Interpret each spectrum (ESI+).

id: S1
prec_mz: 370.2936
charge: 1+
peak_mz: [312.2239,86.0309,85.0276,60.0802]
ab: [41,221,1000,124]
label: [null,null,"C4H5O2+","C3H10N+"]
ID: Level 3: CAR 14:1 | C21H39NO4 | [M+H]+. It comes off at 744 s.

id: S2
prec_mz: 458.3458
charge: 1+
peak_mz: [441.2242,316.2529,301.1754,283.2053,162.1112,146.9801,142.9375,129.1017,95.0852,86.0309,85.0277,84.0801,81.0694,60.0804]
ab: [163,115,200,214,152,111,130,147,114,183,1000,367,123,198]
label: [null,null,null,null,"C7H16NO3+",null,null,null,"C7H11+",null,"C4H5O2+","C5H10N+","C6H9+","C3H10N+"]
ID: CAR 18:1;O2, C25H47NO6, [M+H]+; acylcarnitine by its class-specific fragments. It comes off at 744 s.

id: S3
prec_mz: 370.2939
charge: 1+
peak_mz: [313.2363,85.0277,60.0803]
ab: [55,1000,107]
label: [null,"C4H5O2+","C3H10N+"]
ID: Composition C21H40NO4+; not identified further. Confidence 1.00. It comes off at 744 s.

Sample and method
Source: Homo sapiens
Acquired on: Orbitrap Fusion Lumos
Preparation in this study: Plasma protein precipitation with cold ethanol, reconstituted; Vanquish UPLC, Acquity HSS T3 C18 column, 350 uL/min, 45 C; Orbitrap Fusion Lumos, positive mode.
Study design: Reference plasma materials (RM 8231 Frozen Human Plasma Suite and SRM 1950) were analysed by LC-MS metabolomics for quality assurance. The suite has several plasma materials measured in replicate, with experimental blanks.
Material: plasma (NIST RM 8231 suite)
Method: C18 HSS T3, positive mode
Extract: cold ethanol protein precipitation
Group: suite 1 material B
Study: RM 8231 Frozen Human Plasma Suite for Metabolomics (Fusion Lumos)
